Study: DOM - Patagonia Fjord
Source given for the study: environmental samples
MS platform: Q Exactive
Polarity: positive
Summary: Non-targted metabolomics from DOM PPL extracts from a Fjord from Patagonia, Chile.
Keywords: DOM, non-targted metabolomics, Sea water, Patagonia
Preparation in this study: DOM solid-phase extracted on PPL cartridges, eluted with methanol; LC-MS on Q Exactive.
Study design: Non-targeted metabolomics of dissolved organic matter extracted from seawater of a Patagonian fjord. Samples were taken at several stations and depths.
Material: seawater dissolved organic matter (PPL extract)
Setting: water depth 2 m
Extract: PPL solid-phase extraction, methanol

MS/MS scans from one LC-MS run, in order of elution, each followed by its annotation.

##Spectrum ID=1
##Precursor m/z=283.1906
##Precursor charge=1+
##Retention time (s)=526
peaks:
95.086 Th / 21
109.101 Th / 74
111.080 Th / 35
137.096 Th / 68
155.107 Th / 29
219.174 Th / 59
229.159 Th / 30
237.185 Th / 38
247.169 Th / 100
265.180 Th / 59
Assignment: The ion is C16H27O4+.
Peak assignments: 95.086 C7H11+; 109.101 C8H13+; 111.080 C7H11O+; 137.096 C9H13O+; 155.107 C9H15O2+; 219.174 C15H23O+ (loss of CH2O2 + H2O); 229.159 C16H21O+ (loss of 3 H2O); 237.185 C15H25O2+ (loss of CH2O2); 247.169 C16H23O2+ (loss of 2 H2O); 265.180 C16H25O3+ (loss of H2O)

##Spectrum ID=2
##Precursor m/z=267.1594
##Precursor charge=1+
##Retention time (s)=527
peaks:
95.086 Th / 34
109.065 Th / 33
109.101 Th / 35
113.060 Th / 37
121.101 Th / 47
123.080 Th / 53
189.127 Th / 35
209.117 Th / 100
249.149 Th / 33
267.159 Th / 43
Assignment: The ion is C15H23O4+.
Peak assignments: 95.086 C7H11+; 109.065 C7H9O+; 109.101 C8H13+; 113.060 C6H9O2+; 189.127 C13H17O+ (loss of C2H6O3); 209.117 C12H17O3+ (loss of C3H6O); 249.149 C15H21O3+ (loss of H2O); 267.159 C15H23O4+ (precursor)
Candidates, with the chance of each: CC1=COC2OC3(C)CCC4C(C)CCC1C24OO3 as [M+H]+: 9%; Dihydroartemisinin, CC1CCC2C(C)C(O)OC3OC4(C)CCC1C32OO4 as [M+H-H2O]+: 5%; not listed: 86%

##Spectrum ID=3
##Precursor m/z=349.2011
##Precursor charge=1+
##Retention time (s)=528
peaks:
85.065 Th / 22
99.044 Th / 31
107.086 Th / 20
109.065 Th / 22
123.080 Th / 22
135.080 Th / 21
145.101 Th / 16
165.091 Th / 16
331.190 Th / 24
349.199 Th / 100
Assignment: The ion is C20H29O5+.
Peak assignments: 85.065 C5H9O+; 99.044 C5H7O2+; 107.086 C8H11+; 109.065 C7H9O+; 145.101 C11H13+; 165.091 C10H13O2+; 331.190 C20H27O4+ (loss of H2O); 349.199 C20H29O5+ (precursor)

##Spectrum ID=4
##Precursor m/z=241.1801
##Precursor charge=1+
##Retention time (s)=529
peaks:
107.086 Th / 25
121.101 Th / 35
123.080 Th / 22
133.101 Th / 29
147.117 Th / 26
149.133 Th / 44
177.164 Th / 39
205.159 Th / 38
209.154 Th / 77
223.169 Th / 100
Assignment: Level 3: related to FA 18:2;O, with -C4H8 (-56.0626 Da). Ion C14H25O3+, neutral C14H24O3. The scaffold is a hypothesis.
Peak assignments: 107.086 C8H11+; 147.117 C11H15+ (loss of C3H10O3); 149.133 C11H17+ (loss of C3H8O3); 177.164 C13H21+ (loss of CH2O2 + H2O); 205.159 C14H21O+ (loss of 2 H2O); 209.154 C13H21O2+ (loss of CH4O); 223.169 C14H23O2+ (loss of H2O)

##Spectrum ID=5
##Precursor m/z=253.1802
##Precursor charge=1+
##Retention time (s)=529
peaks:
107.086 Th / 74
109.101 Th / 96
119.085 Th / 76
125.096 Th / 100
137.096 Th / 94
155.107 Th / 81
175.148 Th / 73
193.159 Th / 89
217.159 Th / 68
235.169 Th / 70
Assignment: The ion is C15H25O3+.
Peak assignments: 107.086 C8H11+; 109.101 C8H13+; 119.085 C9H11+; 125.096 C8H13O+; 137.096 C9H13O+; 155.107 C9H15O2+ (loss of C6H10O); 175.148 C13H19+ (loss of C2H6O3); 193.159 C13H21O+ (loss of C2H4O2); 217.159 C15H21O+ (loss of 2 H2O); 235.169 C15H23O2+ (loss of H2O)

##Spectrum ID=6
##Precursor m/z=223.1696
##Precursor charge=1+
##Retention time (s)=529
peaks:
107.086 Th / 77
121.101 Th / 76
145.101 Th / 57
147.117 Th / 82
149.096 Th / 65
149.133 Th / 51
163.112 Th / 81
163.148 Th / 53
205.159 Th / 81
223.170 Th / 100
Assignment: The ion is C14H23O2+.
Peak assignments: 107.086 C8H11+; 145.101 C11H13+ (loss of C3H10O2); 147.117 C11H15+ (loss of C3H8O2); 149.133 C11H17+ (loss of C3H6O2); 163.112 C11H15O+ (loss of C3H8O); 163.148 C12H19+ (loss of C2H4O2); 205.159 C14H21O+ (loss of H2O); 223.170 C14H23O2+ (precursor)

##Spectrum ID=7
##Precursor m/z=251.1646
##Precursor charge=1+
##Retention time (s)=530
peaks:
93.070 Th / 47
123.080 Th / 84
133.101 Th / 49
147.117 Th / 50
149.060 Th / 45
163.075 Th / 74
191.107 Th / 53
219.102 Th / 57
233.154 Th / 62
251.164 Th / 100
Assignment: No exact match. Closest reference: 1,7,7-Trimethyl-1,2,3,3a,5a,6,7,8-Octahydrocyclopenta[c]pentalene-4-Carboxylic Acid, CC1CCC2C(C(=O)O)=CC3CC(C)(C)CC132 ([M+H]+ 235.1693), shifted by +15.9949 (+O). Formula C15H22O3, [M+H]+. The scaffold is a hypothesis.
Peak assignments: 93.070 C7H9+; 147.117 C11H15+; 149.060 C9H9O2+; 163.075 C10H11O2+ (loss of C5H12O); 191.107 C12H15O2+ (loss of C3H8O); 233.154 C15H21O2+ (loss of H2O); 251.164 C15H23O3+ (precursor)

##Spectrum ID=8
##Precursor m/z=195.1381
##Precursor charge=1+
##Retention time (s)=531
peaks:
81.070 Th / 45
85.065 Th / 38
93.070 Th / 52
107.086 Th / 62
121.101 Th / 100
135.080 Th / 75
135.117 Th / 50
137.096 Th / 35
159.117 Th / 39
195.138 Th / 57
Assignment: The ion is C12H19O2+.
Peak assignments: 81.070 C6H9+; 85.065 C5H9O+; 93.070 C7H9+; 107.086 C8H11+ (loss of C4H8O2); 135.117 C10H15+ (loss of C2H4O2); 137.096 C9H13O+ (loss of C3H6O); 159.117 C12H15+ (loss of 2 H2O); 195.138 C12H19O2+ (precursor)

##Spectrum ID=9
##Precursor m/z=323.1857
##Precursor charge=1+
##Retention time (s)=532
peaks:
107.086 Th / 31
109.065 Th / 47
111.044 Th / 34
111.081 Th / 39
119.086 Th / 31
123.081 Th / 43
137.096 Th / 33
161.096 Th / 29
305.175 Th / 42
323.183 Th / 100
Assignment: Unknown.

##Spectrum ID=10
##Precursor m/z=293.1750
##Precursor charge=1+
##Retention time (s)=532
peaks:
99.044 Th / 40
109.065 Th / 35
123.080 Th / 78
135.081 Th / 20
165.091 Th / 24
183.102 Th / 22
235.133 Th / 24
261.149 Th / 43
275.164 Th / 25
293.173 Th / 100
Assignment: The ion is C17H25O4+.
Peak assignments: 99.044 C5H7O2+; 109.065 C7H9O+; 165.091 C10H13O2+; 183.102 C10H15O3+; 235.133 C14H19O3+ (loss of C3H6O); 261.149 C16H21O3+ (loss of CH4O); 275.164 C17H23O3+ (loss of H2O); 293.173 C17H25O4+ (precursor)

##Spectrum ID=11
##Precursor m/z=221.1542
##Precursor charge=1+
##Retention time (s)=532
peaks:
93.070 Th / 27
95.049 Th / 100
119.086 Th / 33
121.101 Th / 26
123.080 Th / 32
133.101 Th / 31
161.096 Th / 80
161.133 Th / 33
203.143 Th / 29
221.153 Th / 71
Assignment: The ion is C14H21O2+. Possibly formed in the source.
Peak assignments: 93.070 C7H9+; 95.049 C6H7O+; 119.086 C9H11+; 161.096 C11H13O+ (loss of C3H8O); 161.133 C12H17+ (loss of C2H4O2); 203.143 C14H19O+ (loss of H2O); 221.153 C14H21O2+ (precursor)

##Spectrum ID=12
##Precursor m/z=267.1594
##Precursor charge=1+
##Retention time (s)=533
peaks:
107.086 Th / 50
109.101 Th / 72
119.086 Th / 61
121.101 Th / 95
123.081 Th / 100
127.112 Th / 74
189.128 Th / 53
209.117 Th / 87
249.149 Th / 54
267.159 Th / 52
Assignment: The ion is C15H23O4+.
Peak assignments: 107.086 C8H11+; 109.101 C8H13+; 119.086 C9H11+; 127.112 C8H15O+; 189.128 C13H17O+ (loss of C2H6O3); 209.117 C12H17O3+ (loss of C3H6O); 249.149 C15H21O3+ (loss of H2O); 267.159 C15H23O4+ (precursor)
Candidates, with the chance of each: CC1=COC2OC3(C)CCC4C(C)CCC1C24OO3 as [M+H]+: 9%; Dihydroartemisinin, CC1CCC2C(C)C(O)OC3OC4(C)CCC1C32OO4 as [M+H-H2O]+: 5%; not listed: 86%

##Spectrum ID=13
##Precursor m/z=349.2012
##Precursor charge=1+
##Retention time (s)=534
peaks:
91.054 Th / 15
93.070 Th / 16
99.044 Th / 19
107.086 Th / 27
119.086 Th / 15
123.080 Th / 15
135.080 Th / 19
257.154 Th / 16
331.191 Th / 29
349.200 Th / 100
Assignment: The ion is C20H29O5+.
Peak assignments: 91.054 C7H7+; 93.070 C7H9+; 99.044 C5H7O2+; 107.086 C8H11+; 119.086 C9H11+; 257.154 C17H21O2+ (loss of C3H8O3); 331.191 C20H27O4+ (loss of H2O); 349.200 C20H29O5+ (precursor)

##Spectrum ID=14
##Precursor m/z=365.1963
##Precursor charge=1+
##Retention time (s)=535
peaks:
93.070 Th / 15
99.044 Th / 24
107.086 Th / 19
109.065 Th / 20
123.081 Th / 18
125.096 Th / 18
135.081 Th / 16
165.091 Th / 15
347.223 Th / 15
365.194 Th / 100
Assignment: The ion is C20H29O6+.
Peak assignments: 93.070 C7H9+; 99.044 C5H7O2+; 107.086 C8H11+; 109.065 C7H9O+; 125.096 C8H13O+; 165.091 C10H13O2+; 365.194 C20H29O6+ (precursor)

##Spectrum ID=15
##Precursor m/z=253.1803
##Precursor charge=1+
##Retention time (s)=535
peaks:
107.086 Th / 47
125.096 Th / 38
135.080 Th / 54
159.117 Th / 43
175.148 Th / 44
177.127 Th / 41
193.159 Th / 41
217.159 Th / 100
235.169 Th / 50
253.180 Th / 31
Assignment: The ion is C15H25O3+.
Peak assignments: 107.086 C8H11+; 125.096 C8H13O+; 159.117 C12H15+ (loss of C3H10O3); 175.148 C13H19+ (loss of C2H6O3); 177.127 C12H17O+ (loss of C3H8O2); 193.159 C13H21O+ (loss of C2H4O2); 217.159 C15H21O+ (loss of 2 H2O); 235.169 C15H23O2+ (loss of H2O); 253.180 C15H25O3+ (precursor)

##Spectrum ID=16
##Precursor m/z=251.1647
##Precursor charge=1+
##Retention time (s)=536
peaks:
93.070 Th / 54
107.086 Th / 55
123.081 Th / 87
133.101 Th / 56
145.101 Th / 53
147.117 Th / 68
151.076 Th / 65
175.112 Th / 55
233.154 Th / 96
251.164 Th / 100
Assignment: The ion is C15H23O3+.
Peak assignments: 93.070 C7H9+; 107.086 C8H11+; 145.101 C11H13+; 147.117 C11H15+; 151.076 C9H11O2+; 175.112 C12H15O+ (loss of C3H8O2); 233.154 C15H21O2+ (loss of H2O); 251.164 C15H23O3+ (precursor)

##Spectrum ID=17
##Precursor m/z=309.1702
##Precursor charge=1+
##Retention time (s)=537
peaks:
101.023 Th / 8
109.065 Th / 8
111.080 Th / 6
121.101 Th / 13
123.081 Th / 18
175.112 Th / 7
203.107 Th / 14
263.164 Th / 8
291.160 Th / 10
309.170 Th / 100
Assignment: The ion is C17H25O5+.
Peak assignments: 101.023 C4H5O3+; 109.065 C7H9O+; 111.080 C7H11O+; 175.112 C12H15O+; 203.107 C13H15O2+; 263.164 C16H23O3+ (loss of CH2O2); 291.160 C17H23O4+ (loss of H2O); 309.170 C17H25O5+ (precursor)

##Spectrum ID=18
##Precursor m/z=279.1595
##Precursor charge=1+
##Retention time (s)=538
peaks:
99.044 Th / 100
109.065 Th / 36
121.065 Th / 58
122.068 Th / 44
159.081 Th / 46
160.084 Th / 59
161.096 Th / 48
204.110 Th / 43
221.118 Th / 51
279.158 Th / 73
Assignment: Likely formula C16H22O4 ([M+H]+, ion C16H23O4+).
Peak assignments: 99.044 C5H7O2+; 109.065 C7H9O+; 121.065 C8H9O+; 159.081 C11H11O+; 161.096 C11H13O+; 221.118 C13H17O3+ (loss of C3H6O); 279.158 C16H23O4+ (precursor)
Candidates for C16H22O4 [M+H]+, with the chance of each: COC12CC(C)=CCCC(C)C(=O)CC1=C(C)C(=O)O2: 15%; COC(=O)C=C(C)C=CC12OC1(C)CC(=O)CC2(C)C: 11%; not listed: 74%

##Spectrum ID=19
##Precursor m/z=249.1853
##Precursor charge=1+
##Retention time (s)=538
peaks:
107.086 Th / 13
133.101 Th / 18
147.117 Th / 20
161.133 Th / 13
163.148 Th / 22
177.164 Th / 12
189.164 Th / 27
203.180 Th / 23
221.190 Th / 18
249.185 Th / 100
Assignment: The ion is C16H25O2+.
Peak assignments: 107.086 C8H11+; 147.117 C11H15+; 161.133 C12H17+ (loss of C4H8O2); 163.148 C12H19+ (loss of C4H6O2); 177.164 C13H21+ (loss of C3H4O2); 189.164 C14H21+ (loss of C2H4O2); 203.180 C15H23+ (loss of CH2O2); 221.190 C15H25O+ (loss of CO); 249.185 C16H25O2+ (precursor)

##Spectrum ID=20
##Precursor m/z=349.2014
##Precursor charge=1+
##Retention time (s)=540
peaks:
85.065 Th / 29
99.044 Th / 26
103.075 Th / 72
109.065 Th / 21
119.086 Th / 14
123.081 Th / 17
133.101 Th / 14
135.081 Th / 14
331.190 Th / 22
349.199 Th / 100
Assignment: The ion is C20H29O5+.
Peak assignments: 85.065 C5H9O+; 99.044 C5H7O2+; 103.075 C5H11O2+; 109.065 C7H9O+; 119.086 C9H11+; 331.190 C20H27O4+ (loss of H2O); 349.199 C20H29O5+ (precursor)

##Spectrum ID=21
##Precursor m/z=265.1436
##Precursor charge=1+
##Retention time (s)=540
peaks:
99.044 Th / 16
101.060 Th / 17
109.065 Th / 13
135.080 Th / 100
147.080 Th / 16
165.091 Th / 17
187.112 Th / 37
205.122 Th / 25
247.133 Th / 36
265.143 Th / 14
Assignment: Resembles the [M+H]+ spectrum of Rupestonic acid (C=C(C(=O)O)C1CCC(C)C2CC(=O)C(C)=C2C1, m/z 249.1485); the precursor differs by +O. So [M+H]+ of C15H20O4. Treat the relationship as a lead only.
Peak assignments: 99.044 C5H7O2+; 109.065 C7H9O+; 147.080 C10H11O+; 187.112 C13H15O+ (loss of C2H6O3); 205.122 C13H17O2+ (loss of C2H4O2); 247.133 C15H19O3+ (loss of H2O); 265.143 C15H21O4+ (precursor)

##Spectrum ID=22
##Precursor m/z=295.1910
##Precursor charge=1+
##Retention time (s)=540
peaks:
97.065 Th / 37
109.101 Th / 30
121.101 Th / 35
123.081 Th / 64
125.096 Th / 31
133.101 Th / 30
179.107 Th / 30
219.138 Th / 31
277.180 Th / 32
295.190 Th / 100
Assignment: The ion is C17H27O4+.
Peak assignments: 97.065 C6H9O+; 109.101 C8H13+; 125.096 C8H13O+; 179.107 C11H15O2+; 219.138 C14H19O2+ (loss of C3H8O2); 277.180 C17H25O3+ (loss of H2O); 295.190 C17H27O4+ (precursor)

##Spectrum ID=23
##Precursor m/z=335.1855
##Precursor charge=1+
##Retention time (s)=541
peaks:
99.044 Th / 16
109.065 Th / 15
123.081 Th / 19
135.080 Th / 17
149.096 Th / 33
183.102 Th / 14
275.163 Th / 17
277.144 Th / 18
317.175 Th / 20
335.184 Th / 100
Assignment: The ion is C19H27O5+.
Peak assignments: 99.044 C5H7O2+; 109.065 C7H9O+; 183.102 C10H15O3+; 277.144 C16H21O4+ (loss of C3H6O); 317.175 C19H25O4+ (loss of H2O); 335.184 C19H27O5+ (precursor)

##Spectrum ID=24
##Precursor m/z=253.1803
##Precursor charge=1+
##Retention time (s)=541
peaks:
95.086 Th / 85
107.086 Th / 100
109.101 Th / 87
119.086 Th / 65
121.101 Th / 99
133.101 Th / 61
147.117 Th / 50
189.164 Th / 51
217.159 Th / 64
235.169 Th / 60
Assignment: The ion is C15H25O3+.
Peak assignments: 95.086 C7H11+; 107.086 C8H11+; 109.101 C8H13+; 119.086 C9H11+; 147.117 C11H15+; 189.164 C14H21+ (loss of CH2O2 + H2O); 217.159 C15H21O+ (loss of 2 H2O); 235.169 C15H23O2+ (loss of H2O)

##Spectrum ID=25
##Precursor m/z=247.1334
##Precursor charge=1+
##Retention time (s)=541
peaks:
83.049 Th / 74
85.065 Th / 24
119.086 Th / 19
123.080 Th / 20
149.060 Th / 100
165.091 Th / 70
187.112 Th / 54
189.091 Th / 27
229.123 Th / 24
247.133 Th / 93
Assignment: The ion is C15H19O3+.
Peak assignments: 83.049 C5H7O+; 85.065 C5H9O+; 119.086 C9H11+; 149.060 C9H9O2+ (loss of C6H10O); 165.091 C10H13O2+ (loss of C5H6O); 187.112 C13H15O+ (loss of C2H4O2); 189.091 C12H13O2+ (loss of C3H6O); 229.123 C15H17O2+ (loss of H2O); 247.133 C15H19O3+ (precursor)

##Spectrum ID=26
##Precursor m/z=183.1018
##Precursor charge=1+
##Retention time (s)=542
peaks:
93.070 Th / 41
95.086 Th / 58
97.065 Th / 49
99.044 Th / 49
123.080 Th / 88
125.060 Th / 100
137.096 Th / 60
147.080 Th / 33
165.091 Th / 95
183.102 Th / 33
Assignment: The ion is C10H15O3+.
Peak assignments: 93.070 C7H9+ (loss of C3H6O3); 95.086 C7H11+ (loss of C3H4O3); 97.065 C6H9O+ (loss of C4H6O2); 99.044 C5H7O2+ (loss of C5H8O); 125.060 C7H9O2+ (loss of C3H6O); 137.096 C9H13O+ (loss of CH2O2); 147.080 C10H11O+ (loss of 2 H2O); 165.091 C10H13O2+ (loss of H2O); 183.102 C10H15O3+ (precursor)

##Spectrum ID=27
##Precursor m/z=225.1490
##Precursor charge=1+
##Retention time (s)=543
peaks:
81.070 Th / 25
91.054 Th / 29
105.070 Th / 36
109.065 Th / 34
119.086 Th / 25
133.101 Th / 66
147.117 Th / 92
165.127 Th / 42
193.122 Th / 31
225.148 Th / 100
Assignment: Likely formula C13H20O3 ([M+H]+, ion C13H21O3+).
Peak assignments: 81.070 C6H9+; 91.054 C7H7+; 105.070 C8H9+; 109.065 C7H9O+; 119.086 C9H11+; 147.117 C11H15+ (loss of C2H6O3); 165.127 C11H17O+ (loss of C2H4O2); 193.122 C12H17O2+ (loss of CH4O); 225.148 C13H21O3+ (precursor)
Candidates for C13H20O3 [M+H]+, with the chance of each: Methyl jasmonate, CCC=CCC1C(=O)CCC1CC(=O)OC: 21%; not listed: 79%

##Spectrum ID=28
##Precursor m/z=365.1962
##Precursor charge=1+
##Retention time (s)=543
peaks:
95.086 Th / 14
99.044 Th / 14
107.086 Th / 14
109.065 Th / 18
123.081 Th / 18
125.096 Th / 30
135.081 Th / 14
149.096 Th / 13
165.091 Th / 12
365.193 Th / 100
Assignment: Not annotated.

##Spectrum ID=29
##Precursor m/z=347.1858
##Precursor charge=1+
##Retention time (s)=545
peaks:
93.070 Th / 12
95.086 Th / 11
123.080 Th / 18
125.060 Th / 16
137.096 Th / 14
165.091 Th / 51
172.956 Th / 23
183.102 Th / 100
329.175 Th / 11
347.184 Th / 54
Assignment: The ion is C20H27O5+.
Peak assignments: 93.070 C7H9+; 95.086 C7H11+; 125.060 C7H9O2+; 137.096 C9H13O+; 165.091 C10H13O2+; 183.102 C10H15O3+; 329.175 C20H25O4+ (loss of H2O); 347.184 C20H27O5+ (precursor)

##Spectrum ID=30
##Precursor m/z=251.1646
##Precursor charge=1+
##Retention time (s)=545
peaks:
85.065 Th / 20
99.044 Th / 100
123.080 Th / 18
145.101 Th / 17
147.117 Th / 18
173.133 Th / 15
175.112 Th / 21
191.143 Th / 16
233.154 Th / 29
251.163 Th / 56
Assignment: The ion is C15H23O3+.
Peak assignments: 85.065 C5H9O+; 99.044 C5H7O2+; 145.101 C11H13+; 147.117 C11H15+; 173.133 C13H17+ (loss of C2H6O3); 175.112 C12H15O+ (loss of C3H8O2); 191.143 C13H19O+ (loss of C2H4O2); 233.154 C15H21O2+ (loss of H2O); 251.163 C15H23O3+ (precursor)

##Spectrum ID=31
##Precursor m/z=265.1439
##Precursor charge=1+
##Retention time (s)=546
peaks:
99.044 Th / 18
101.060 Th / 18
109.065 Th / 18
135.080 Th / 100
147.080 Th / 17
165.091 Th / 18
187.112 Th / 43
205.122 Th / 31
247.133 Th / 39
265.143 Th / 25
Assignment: The ion is C15H21O4+.
Peak assignments: 99.044 C5H7O2+; 101.060 C5H9O2+; 109.065 C7H9O+; 147.080 C10H11O+; 165.091 C10H13O2+; 187.112 C13H15O+ (loss of C2H6O3); 205.122 C13H17O2+ (loss of C2H4O2); 247.133 C15H19O3+ (loss of H2O); 265.143 C15H21O4+ (precursor)

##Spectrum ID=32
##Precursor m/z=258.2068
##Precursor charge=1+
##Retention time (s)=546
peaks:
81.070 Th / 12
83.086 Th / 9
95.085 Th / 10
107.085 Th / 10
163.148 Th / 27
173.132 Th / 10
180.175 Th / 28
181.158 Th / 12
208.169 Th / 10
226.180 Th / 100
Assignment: Likely formula C14H27NO3 ([M+H]+, ion C14H28NO3+). Class: Fatty Acyls.
Peak assignments: 81.070 C6H9+; 83.086 C6H11+; 95.085 C7H11+; 107.085 C8H11+; 163.148 C12H19+ (loss of C2H9NO3); 173.132 C13H17+ (loss of CH11NO3); 180.175 C12H22N+ (loss of C2H6O3); 181.158 C12H21O+ (loss of C2H7NO2); 208.169 C13H22NO+ (loss of CH6O2); 226.180 C13H24NO2+ (loss of CH4O)
Candidates for C14H27NO3 [M+H]+, with the chance of each: COC(=O)CCCCCCCCCCCC(N)=O (in silico): 9%; 14-amino-14-oxotetradecanoic acid, NC(=O)CCCCCCCCCCCCC(=O)O (in silico): 3%; not listed: 88%

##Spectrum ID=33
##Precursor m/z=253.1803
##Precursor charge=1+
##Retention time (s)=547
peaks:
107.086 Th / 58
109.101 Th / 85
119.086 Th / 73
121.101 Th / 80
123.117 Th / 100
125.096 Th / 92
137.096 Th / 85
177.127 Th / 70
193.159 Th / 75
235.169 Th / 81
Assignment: The ion is C15H25O3+.
Peak assignments: 107.086 C8H11+; 109.101 C8H13+; 119.086 C9H11+; 123.117 C9H15+; 125.096 C8H13O+; 137.096 C9H13O+; 177.127 C12H17O+ (loss of C3H8O2); 193.159 C13H21O+ (loss of C2H4O2); 235.169 C15H23O2+ (loss of H2O)

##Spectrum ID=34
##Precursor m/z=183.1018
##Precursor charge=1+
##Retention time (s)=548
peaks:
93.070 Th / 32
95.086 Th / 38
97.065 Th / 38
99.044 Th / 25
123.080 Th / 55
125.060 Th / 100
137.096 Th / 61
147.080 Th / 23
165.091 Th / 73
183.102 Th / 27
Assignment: The ion is C10H15O3+.
Peak assignments: 93.070 C7H9+ (loss of C3H6O3); 95.086 C7H11+ (loss of C3H4O3); 97.065 C6H9O+ (loss of C4H6O2); 99.044 C5H7O2+ (loss of C5H8O); 125.060 C7H9O2+ (loss of C3H6O); 137.096 C9H13O+ (loss of CH2O2); 147.080 C10H11O+ (loss of 2 H2O); 165.091 C10H13O2+ (loss of H2O); 183.102 C10H15O3+ (precursor)

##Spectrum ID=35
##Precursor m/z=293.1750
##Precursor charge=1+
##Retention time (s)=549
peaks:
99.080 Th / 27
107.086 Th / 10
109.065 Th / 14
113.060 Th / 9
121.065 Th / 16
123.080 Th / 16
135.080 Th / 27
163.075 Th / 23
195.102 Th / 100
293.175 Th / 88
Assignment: The ion is C17H25O4+.
Peak assignments: 99.080 C6H11O+; 107.086 C8H11+; 109.065 C7H9O+; 113.060 C6H9O2+; 121.065 C8H9O+; 163.075 C10H11O2+; 195.102 C11H15O3+ (loss of C6H10O); 293.175 C17H25O4+ (precursor)

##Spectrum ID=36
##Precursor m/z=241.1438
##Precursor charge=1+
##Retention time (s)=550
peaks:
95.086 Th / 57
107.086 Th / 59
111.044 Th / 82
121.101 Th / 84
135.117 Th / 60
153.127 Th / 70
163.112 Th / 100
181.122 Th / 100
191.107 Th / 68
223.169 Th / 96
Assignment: The ion is C13H21O4+.
Peak assignments: 95.086 C7H11+; 107.086 C8H11+; 111.044 C6H7O2+; 135.117 C10H15+; 153.127 C10H17O+ (loss of C3H4O3); 163.112 C11H15O+ (loss of C2H6O3); 181.122 C11H17O2+ (loss of C2H4O2); 191.107 C12H15O2+ (loss of CH6O2)

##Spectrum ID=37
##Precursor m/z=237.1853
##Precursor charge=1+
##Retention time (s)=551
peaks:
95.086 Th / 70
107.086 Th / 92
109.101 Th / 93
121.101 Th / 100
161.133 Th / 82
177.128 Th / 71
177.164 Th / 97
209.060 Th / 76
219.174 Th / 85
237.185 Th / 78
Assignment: The ion is C15H25O2+.
Peak assignments: 95.086 C7H11+; 107.086 C8H11+; 109.101 C8H13+; 161.133 C12H17+ (loss of C3H8O2); 177.128 C12H17O+ (loss of C3H8O); 177.164 C13H21+ (loss of C2H4O2); 219.174 C15H23O+ (loss of H2O); 237.185 C15H25O2+ (precursor)

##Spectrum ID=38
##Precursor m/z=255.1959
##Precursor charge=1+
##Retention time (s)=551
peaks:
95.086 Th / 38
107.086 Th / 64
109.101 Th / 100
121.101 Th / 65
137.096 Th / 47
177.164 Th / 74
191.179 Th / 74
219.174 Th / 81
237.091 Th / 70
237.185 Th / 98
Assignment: The ion is C15H27O3+.
Peak assignments: 95.086 C7H11+; 107.086 C8H11+; 109.101 C8H13+; 137.096 C9H13O+; 177.164 C13H21+ (loss of C2H6O3); 191.179 C14H23+ (loss of CH2O2 + H2O); 219.174 C15H23O+ (loss of 2 H2O); 237.185 C15H25O2+ (loss of H2O)
